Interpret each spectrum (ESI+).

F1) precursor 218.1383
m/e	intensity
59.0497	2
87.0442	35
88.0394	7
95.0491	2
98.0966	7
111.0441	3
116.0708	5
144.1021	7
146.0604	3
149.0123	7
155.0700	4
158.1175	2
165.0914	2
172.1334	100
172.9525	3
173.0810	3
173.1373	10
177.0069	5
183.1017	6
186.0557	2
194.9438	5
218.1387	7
Ion formula C10H20NO4+; adduct and structure open. Class: Carboxylic acids and derivatives. tR 66 s.
Peak assignments: 218.1387: C10H20NO4+ precursor; 183.1017: C10H15O3+ (H2O + NH3 lost); 172.1334: C9H18NO2+ (CH2O2 lost); 155.0700: C8H11O3+ (C2H9NO lost); 144.1021: C7H14NO2+ (C3H6O2 lost); 116.0708: C5H10NO2+; 98.0966: C6H12N+; 88.0394: C3H6NO2+; 87.0442: C4H7O2+

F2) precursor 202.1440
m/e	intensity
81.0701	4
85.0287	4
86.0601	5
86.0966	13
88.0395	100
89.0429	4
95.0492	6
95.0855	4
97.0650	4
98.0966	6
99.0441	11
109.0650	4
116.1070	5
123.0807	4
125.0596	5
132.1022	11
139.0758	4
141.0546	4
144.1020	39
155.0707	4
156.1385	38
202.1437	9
Likely formula C10H19NO3 ([M+H]+, ion C10H20NO3+). Class: Carboxylic acids and derivatives. tR 35 s.
Peak assignments: 202.1437: C10H20NO3+ precursor; 156.1385: C9H18NO+ (CH2O2 lost); 144.1020: C7H14NO2+ (C3H6O lost); 139.0758: C8H11O2+ (C2H9NO lost); 132.1022: C6H14NO2+ (C4H6O lost); 125.0596: C7H9O2+ (C3H11NO lost); 116.1070: C6H14NO+ (C4H6O2 lost); 109.0650: C7H9O+ (C3H11NO2 lost); 99.0441: C5H7O2+; 98.0966: C6H12N+; 95.0492: C6H7O+; 88.0395: C3H6NO2+; 86.0966: C5H12N+; 86.0601: C4H8NO+
Ranked candidates for C10H19NO3 [M+H]+: CC(=O)CCNC(CC(C)C)C(=O)O (in silico) 19%; N-(5-Methyl-3-oxohexyl)alanine, CC(C)CC(=O)CCNC(C)C(=O)O 4%; none of these 77%

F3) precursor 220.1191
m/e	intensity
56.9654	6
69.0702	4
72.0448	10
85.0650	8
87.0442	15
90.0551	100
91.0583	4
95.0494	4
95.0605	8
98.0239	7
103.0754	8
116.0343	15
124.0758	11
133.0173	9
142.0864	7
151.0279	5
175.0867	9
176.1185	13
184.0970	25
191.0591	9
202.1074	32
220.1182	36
[M+H]+ of C9H17NO5. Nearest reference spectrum pantothenic acid, CC(C)(CO)C(O)C(=O)NCCC(=O)O; the fit is partial, so an isomer is as likely. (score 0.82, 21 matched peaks). tR 37 s.
Peak assignments: 220.1182: C9H18NO5+ precursor; 202.1074: C9H16NO4+ (H2O lost); 184.0970: C9H14NO3+ (2 H2O lost); 142.0864: C7H12NO2+ (C2H6O3 lost); 124.0758: C7H10NO+ (C2H8O4 lost); 116.0343: C4H6NO3+; 103.0754: C5H11O2+; 98.0239: C4H4NO2+; 95.0494: C6H7O+; 90.0551: C3H8NO2+; 85.0650: C5H9O+; 72.0448: C3H6NO+; 69.0702: C5H9+

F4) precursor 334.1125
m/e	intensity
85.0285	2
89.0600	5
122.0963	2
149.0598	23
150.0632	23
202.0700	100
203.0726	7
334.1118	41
Likely formula C12H17N5O5 ([M+Na]+, ion C12H17N5NaO5+). Class: Purine nucleosides. tR 42 s.
Peak assignments: 334.1118: C12H17N5NaO5+ precursor; 202.0700: C7H9N5NaO+; 149.0598: C9H9O2+; 89.0600: C4H9O2+
Ranked candidates for C12H17N5O5 [M+Na]+: N2,N2-Dimethylguanosine, CN(C)c1nc2c(ncn2C2OC(CO)C(O)C2O)c(=O)[nH]1 30%; CCNc1nc2c(ncn2C2OC(CO)C(O)C2O)c(=O)[nH]1 4%; none of these 66%

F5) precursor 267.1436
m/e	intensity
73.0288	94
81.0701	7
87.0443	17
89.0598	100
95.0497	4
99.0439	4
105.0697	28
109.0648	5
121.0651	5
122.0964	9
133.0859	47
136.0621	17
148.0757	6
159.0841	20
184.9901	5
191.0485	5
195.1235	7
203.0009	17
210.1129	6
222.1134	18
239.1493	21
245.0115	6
Likely formula C11H22O7 ([M+H]+, ion C11H23O7+). tR 47 s.
Peak assignments: 239.1493: C10H23O6+ (CO lost); 195.1235: C8H19O5+ (C3H4O2 lost); 133.0859: C6H13O3+; 121.0651: C8H9O+; 109.0648: C7H9O+; 105.0697: C8H9+; 99.0439: C5H7O2+; 95.0497: C6H7O+; 89.0598: C4H9O2+; 87.0443: C4H7O2+; 81.0701: C6H9+; 73.0288: C3H5O2+
Ranked candidates for C11H22O7 [M+H]+: O=COCCOCCOCCOCCOCCO (in silico) 22%; none of these 78%

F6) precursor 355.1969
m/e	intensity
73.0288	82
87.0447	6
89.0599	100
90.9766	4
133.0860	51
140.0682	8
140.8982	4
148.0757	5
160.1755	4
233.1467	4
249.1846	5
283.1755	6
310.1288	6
Likely formula C15H30O9 ([M+H]+, ion C15H31O9+). tR 72 s.
Peak assignments: 283.1755: C12H27O7+ (C3H4O2 lost); 133.0860: C6H13O3+; 89.0599: C4H9O2+; 87.0447: C4H7O2+; 73.0288: C3H5O2+
Ranked candidates for C15H30O9 [M+H]+: O=COCCOCCOCCOCCOCCOCCOCCO (in silico) 22%; none of these 78%

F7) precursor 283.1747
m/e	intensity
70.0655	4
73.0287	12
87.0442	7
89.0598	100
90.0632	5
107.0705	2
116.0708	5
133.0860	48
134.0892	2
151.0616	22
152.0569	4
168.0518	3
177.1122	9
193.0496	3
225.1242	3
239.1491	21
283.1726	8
C12H26O7, [M+H]+: Hexaethylene glycol or an isomer (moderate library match). OCCOCCOCCOCCOCCOCCO. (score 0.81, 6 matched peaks). tR 29 s.
Peak assignments: 283.1726: C12H27O7+ precursor; 239.1491: C10H23O6+ (C2H4O lost); 177.1122: C8H17O4+; 133.0860: C6H13O3+; 89.0598: C4H9O2+; 87.0442: C4H7O2+

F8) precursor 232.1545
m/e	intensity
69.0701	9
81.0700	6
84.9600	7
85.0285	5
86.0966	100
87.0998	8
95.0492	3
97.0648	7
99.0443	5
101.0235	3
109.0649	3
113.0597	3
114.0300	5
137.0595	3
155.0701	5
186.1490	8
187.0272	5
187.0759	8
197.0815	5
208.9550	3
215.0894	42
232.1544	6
Ion formula C11H22NO4+; adduct and structure open. tR 49 s.
Peak assignments: 232.1544: C11H22NO4+ precursor; 186.1490: C10H20NO2+ (CH2O2 lost); 155.0701: C8H11O3+ (C3H11NO lost); 99.0443: C5H7O2+; 97.0648: C6H9O+; 86.0966: C5H12N+; 85.0285: C4H5O2+; 81.0700: C6H9+; 69.0701: C5H9+

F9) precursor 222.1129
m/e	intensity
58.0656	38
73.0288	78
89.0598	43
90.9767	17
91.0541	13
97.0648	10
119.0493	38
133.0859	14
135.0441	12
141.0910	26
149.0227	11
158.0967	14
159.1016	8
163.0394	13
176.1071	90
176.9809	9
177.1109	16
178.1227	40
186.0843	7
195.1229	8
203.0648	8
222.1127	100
Best ion formula, uncertain: C12H16NO3+. tR 48 s.
Peak assignments: 222.1127: C12H16NO3+ precursor; 178.1227: C11H16NO+ (CO2 lost); 176.1071: C11H14NO+ (CH2O2 lost); 163.0394: C9H7O3+ (C3H9N lost); 158.0967: C11H12N+ (CH2O2 + H2O lost); 149.0227: C8H5O3+ (C4H11N lost); 141.0910: C8H13O2+ (C4H3NO lost); 135.0441: C8H7O2+ (C4H9NO lost); 119.0493: C8H7O+; 97.0648: C6H9O+; 91.0541: C7H7+; 73.0288: C3H5O2+; 58.0656: C3H8N+

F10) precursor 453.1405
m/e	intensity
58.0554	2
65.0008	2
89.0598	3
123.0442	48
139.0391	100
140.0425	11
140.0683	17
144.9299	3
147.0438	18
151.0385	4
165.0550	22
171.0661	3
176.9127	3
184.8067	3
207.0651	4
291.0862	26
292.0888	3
Likely formula C21H24O11 ([M+H]+, ion C21H25O11+). Class: Flavonoids. tR 58 s.
Peak assignments: 291.0862: C15H15O6+; 207.0651: C11H11O4+; 165.0550: C9H9O3+; 151.0385: C8H7O3+; 147.0438: C9H7O2+; 139.0391: C7H7O3+; 123.0442: C7H7O2+
Ranked candidates for C21H24O11 [M+H]+: Catechin 7-O-glucopyranoside, OCC1OC(Oc2cc(O)c3c(c2)OC(c2ccc(O)c(O)c2)C(O)C3)C(O)C(O)C1O 50%; Catechin-5-O-glucoside, OCC1OC(Oc2cc(O)cc3c2CC(O)C(c2ccc(O)c(O)c2)O3)C(O)C(O)C1O 17%; Catechin 4'-O-glucopyranoside, OCC1OC(Oc2ccc(C3Oc4cc(O)cc(O)c4CC3O)cc2O)C(O)C(O)C1O 7%; Catechin 3'-glucoside, OCC1OC(Oc2cc(C3Oc4cc(O)cc(O)c4CC3O)ccc2O)C(O)C(O)C1O 5%; none of these 21%

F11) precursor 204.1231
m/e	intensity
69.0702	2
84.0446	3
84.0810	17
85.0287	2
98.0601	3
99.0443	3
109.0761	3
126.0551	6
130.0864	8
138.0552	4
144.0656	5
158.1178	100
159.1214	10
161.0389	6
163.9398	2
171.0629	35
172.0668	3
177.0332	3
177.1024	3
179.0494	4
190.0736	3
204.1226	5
Ion formula C9H18NO4+; adduct and structure open. Class: Carboxylic acids and derivatives. tR 31 s.
Peak assignments: 204.1226: C9H18NO4+ precursor; 158.1178: C8H16NO2+ (CH2O2 lost); 144.0656: C6H10NO3+ (C3H8O lost); 138.0552: C7H8NO2+ (C2H10O2 lost); 130.0864: C6H12NO2+ (C3H6O2 lost); 126.0551: C6H8NO2+ (C3H10O2 lost); 84.0810: C5H10N+

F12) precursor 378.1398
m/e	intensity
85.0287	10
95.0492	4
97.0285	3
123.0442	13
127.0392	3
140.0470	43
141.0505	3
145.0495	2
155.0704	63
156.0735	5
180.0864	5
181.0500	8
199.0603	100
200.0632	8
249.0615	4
[M+NH4]+ of C15H20O10: Glucosyringic acid, COc1cc(C(=O)O)cc(OC)c1OC1OC(CO)C(O)C(O)C1O, or an isomer much like it. Class: Tannins. tR 64 s.
Peak assignments: 249.0615: C9H13O8+; 199.0603: C9H11O5+; 181.0500: C9H9O4+; 180.0864: C6H14NO5+; 155.0704: C8H11O3+; 140.0470: C7H8O3+•; 123.0442: C7H7O2+; 95.0492: C6H7O+; 85.0287: C4H5O2+
Ranked candidates for C15H20O10 [M+NH4]+: Glucosyringic acid, COc1cc(C(=O)O)cc(OC)c1OC1OC(CO)C(O)C(O)C1O 40%; Benzoic acid + 1O, 2MeO, O-Hex, COc1cc(C(=O)OC2OC(CO)C(O)C(O)C2O)cc(OC)c1O 12%; none of these 48%

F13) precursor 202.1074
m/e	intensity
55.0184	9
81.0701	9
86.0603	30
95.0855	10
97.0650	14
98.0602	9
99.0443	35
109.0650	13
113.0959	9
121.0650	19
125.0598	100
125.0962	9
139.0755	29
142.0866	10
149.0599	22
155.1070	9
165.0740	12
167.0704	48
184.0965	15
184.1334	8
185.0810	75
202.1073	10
Ion formula C9H16NO4+; adduct and structure open. tR 58 s.
Peak assignments: 202.1073: C9H16NO4+ precursor; 185.0810: C9H13O4+ (NH3 lost); 184.0965: C9H14NO3+ (H2O lost); 167.0704: C9H11O3+ (H2O + NH3 lost); 149.0599: C9H9O2+ (2 H2O + NH3 lost); 139.0755: C8H11O2+ (CH5NO2 lost); 125.0962: C8H13O+ (CH3NO3 lost); 125.0598: C7H9O2+ (C2H7NO2 lost); 121.0650: C8H9O+ (CH7NO3 lost); 113.0959: C7H13O+ (C2H3NO3 lost); 109.0650: C7H9O+ (C2H7NO3 lost); 99.0443: C5H7O2+; 97.0650: C6H9O+; 95.0855: C7H11+; 81.0701: C6H9+; 55.0184: C3H3O+

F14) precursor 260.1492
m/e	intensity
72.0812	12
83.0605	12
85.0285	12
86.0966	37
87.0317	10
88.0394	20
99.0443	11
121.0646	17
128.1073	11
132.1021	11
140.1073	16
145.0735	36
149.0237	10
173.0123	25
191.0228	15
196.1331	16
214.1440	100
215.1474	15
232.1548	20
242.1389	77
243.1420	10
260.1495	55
Ion formula C12H22NO5+; adduct and structure open. tR 32 s.
Peak assignments: 260.1495: C12H22NO5+ precursor; 242.1389: C12H20NO4+ (H2O lost); 232.1548: C11H22NO4+ (CO lost); 214.1440: C11H20NO3+ (CH2O2 lost); 196.1331: C11H18NO2+ (CH2O2 + H2O lost); 140.1073: C8H14NO+; 132.1021: C6H14NO2+; 128.1073: C7H14NO+; 121.0646: C8H9O+; 99.0443: C5H7O2+; 88.0394: C3H6NO2+; 86.0966: C5H12N+; 85.0285: C4H5O2+; 72.0812: C4H10N+

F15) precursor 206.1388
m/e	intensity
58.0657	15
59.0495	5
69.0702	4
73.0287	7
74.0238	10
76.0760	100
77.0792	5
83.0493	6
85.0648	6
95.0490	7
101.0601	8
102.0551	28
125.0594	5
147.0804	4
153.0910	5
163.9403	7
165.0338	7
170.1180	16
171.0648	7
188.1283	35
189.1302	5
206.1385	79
Tentative: Dexpanthenol (C9H19NO4, [M+H]+), C(O)CCNC(=O)C(O)C(C)(C)CO, or a close isomer. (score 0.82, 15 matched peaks). tR 41 s.
Peak assignments: 206.1385: C9H20NO4+ precursor; 188.1283: C9H18NO3+ (H2O lost); 170.1180: C9H16NO2+ (2 H2O lost); 102.0551: C4H8NO2+; 95.0490: C6H7O+; 85.0648: C5H9O+; 83.0493: C5H7O+; 76.0760: C3H10NO+; 74.0238: C2H4NO2+; 69.0702: C5H9+; 59.0495: C3H7O+; 58.0657: C3H8N+

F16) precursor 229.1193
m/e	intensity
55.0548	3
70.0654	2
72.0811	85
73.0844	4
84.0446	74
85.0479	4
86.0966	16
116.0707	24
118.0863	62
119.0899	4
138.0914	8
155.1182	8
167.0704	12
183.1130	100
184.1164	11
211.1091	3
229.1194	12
Ion formula C10H17N2O4+; adduct and structure open. Class: Carboxylic acids and derivatives. tR 60 s.
Peak assignments: 229.1194: C10H17N2O4+ precursor; 183.1130: C9H15N2O2+ (CH2O2 lost); 167.0704: C9H11O3+ (CH6N2O lost); 155.1182: C8H15N2O+ (C2H2O3 lost); 138.0914: C8H12NO+ (C2H5NO3 lost); 118.0863: C5H12NO2+; 116.0707: C5H10NO2+; 86.0966: C5H12N+; 84.0446: C4H6NO+; 72.0811: C4H10N+

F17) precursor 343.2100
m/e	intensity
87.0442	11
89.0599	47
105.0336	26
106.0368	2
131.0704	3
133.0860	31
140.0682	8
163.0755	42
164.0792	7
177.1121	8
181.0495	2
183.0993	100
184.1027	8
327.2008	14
Ion formula C16H32NaO6+; adduct and structure open. tR 63 s.
Peak assignments: 183.0993: C8H16NaO3+; 177.1121: C8H17O4+; 163.0755: C10H11O2+; 133.0860: C6H13O3+; 105.0336: C7H5O+; 89.0599: C4H9O2+; 87.0442: C4H7O2+

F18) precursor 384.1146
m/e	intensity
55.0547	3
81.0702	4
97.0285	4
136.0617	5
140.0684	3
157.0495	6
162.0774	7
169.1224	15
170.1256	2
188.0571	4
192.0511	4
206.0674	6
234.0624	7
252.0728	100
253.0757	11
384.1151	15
Formula C14H17N5O8, ion [M+H]+. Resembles S-N6-succinyladenosine (C(CC(=O)O)(Nc1ncnc2c1ncn2C1OC(CO)C(O)C1O)C(=O)O) but not peak for peak; possibly an isomer. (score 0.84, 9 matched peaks). tR 42 s.
Peak assignments: 384.1151: C14H18N5O8+ precursor; 252.0728: C9H10N5O4+; 188.0571: C8H6N5O+; 162.0774: C7H8N5+; 136.0617: C5H6N5+

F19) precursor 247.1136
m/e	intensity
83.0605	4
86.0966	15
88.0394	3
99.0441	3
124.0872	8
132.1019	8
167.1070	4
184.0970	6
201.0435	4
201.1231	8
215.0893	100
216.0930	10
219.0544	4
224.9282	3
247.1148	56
No confident match or formula. tR 45 s.

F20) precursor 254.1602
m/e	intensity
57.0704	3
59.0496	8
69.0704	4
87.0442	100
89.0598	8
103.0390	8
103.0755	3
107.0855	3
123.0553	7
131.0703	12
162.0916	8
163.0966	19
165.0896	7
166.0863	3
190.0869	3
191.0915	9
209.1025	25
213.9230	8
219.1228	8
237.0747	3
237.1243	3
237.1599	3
Likely formula C10H20O6 ([M+NH4]+, ion C10H24NO6+). tR 37 s.
Peak assignments: 219.1228: C10H19O5+ (H2O + NH3 lost); 209.1025: C8H17O6+ (C2H7N lost); 191.0915: C8H15O5+ (C2H9NO lost); 163.0966: C7H15O4+ (C3H9NO2 lost); 131.0703: C6H11O3+; 103.0390: C4H7O3+; 89.0598: C4H9O2+; 87.0442: C4H7O2+; 59.0496: C3H7O+

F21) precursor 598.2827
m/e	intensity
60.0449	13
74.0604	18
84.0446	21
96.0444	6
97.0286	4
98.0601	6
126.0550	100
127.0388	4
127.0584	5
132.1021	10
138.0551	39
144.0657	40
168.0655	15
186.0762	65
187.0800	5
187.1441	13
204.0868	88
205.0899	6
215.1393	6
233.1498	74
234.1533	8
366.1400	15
Likely formula C24H43N3O14 ([M+H]+, ion C24H44N3O14+). tR 37 s.
Peak assignments: 366.1400: C14H24NO10+; 233.1498: C10H21N2O4+; 215.1393: C10H19N2O3+; 204.0868: C8H14NO5+; 187.1441: C9H19N2O2+; 186.0762: C8H12NO4+; 168.0655: C8H10NO3+; 144.0657: C6H10NO3+; 138.0551: C7H8NO2+; 132.1021: C6H14NO2+; 127.0388: C6H7O3+; 126.0550: C6H8NO2+; 98.0601: C5H8NO+; 96.0444: C5H6NO+; 84.0446: C4H6NO+; 74.0604: C3H8NO+; 60.0449: C2H6NO+
Ranked candidates for C24H43N3O14 [M+H]+: CCC(C)C(NC(=O)C(N)C(C)OC1OC(CO)C(O)C(OC2OC(CO)C(O)C(O)C2O)C1NC(C)=O)C(=O)O (in silico) 8%; CC(=O)NC1C(OC(C)C(N)C(=O)NC(CC(C)C)C(=O)O)OC(CO)C(O)C1OC1OC(CO)C(O)C(O)C1O (in silico) 4%; none of these 88%

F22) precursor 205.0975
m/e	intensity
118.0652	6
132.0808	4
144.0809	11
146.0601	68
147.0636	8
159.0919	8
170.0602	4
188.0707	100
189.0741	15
Putatively Tryptophan (C11H12N2O2, [M+H]+): NC(Cc1c[nH]c2ccccc12)C(=O)O Could also be O=C(O)CNCc1c[nH]c2ccccc12. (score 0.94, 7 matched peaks). tR 60 s.
Peak assignments: 188.0707: C11H10NO2+ (NH3 lost); 170.0602: C11H8NO+ (H2O + NH3 lost); 159.0919: C10H11N2+ (CH2O2 lost); 146.0601: C9H8NO+ (C2H5NO lost); 144.0809: C10H10N+ (CH3NO2 lost); 132.0808: C9H10N+ (C2H3NO2 lost); 118.0652: C8H8N+ (C3H5NO2 lost)

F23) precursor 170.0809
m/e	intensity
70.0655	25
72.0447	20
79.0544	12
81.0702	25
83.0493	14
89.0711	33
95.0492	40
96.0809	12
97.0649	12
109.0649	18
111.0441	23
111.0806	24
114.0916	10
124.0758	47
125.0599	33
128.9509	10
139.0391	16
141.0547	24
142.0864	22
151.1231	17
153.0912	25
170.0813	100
Ion formula C8H12NO3+; adduct and structure open. tR 38 s.
Peak assignments: 170.0813: C8H12NO3+ precursor; 142.0864: C7H12NO2+ (CO lost); 141.0547: C7H9O3+ (CH3N lost); 139.0391: C7H7O3+ (CH5N lost); 125.0599: C7H9O2+ (CH3NO lost); 124.0758: C7H10NO+ (CH2O2 lost); 114.0916: C6H12NO+ (C2O2 lost); 111.0806: C7H11O+ (CHNO2 lost); 111.0441: C6H7O2+ (C2H5NO lost); 109.0649: C7H9O+ (CH3NO2 lost); 97.0649: C6H9O+ (C2H3NO2 lost); 96.0809: C6H10N+ (C2H2O3 lost); 95.0492: C6H7O+ (C2H5NO2 lost); 83.0493: C5H7O+ (C3H5NO2 lost); 81.0702: C6H9+ (C2H3NO3 lost); 79.0544: C6H7+ (C2H5NO3 lost); 72.0447: C3H6NO+ (C5H6O2 lost); 70.0655: C4H8N+

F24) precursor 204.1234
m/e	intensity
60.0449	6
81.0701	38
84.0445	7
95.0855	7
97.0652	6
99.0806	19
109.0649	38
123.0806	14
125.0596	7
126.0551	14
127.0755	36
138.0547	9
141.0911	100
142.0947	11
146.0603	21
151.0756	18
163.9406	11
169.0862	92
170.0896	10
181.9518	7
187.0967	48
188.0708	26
Ion formula C9H18NO4+; adduct and structure open. tR 57 s.
Peak assignments: 187.0967: C9H15O4+ (NH3 lost); 169.0862: C9H13O3+ (H2O + NH3 lost); 151.0756: C9H11O2+ (2 H2O + NH3 lost); 141.0911: C8H13O2+ (CH5NO2 lost); 127.0755: C7H11O2+ (C2H7NO2 lost); 125.0596: C7H9O2+ (C2H9NO2 lost); 123.0806: C8H11O+ (CH7NO3 lost); 109.0649: C7H9O+ (C2H9NO3 lost); 99.0806: C6H11O+; 97.0652: C6H9O+; 95.0855: C7H11+; 81.0701: C6H9+

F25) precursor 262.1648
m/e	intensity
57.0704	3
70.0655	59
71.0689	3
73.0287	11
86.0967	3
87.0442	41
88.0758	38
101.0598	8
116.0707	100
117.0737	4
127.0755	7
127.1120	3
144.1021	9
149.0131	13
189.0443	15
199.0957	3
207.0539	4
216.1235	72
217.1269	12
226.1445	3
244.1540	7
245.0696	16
Likely formula C12H23NO5 ([M+H]+, ion C12H24NO5+). tR 53 s.
Peak assignments: 244.1540: C12H22NO4+ (H2O lost); 216.1235: C10H18NO4+ (C2H6O lost); 144.1021: C7H14NO2+; 127.0755: C7H11O2+; 116.0707: C5H10NO2+; 101.0598: C5H9O2+; 88.0758: C4H10NO+; 87.0442: C4H7O2+; 73.0287: C3H5O2+; 70.0655: C4H8N+

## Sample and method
Organism or sample type: Homo sapiens
Acquired on: Q Exactive
Method: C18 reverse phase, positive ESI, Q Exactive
Time: day 5
Extract: ethanol-water (9:1)
Material: feces
Tags: SEED, untargeted metabolomics, fecal
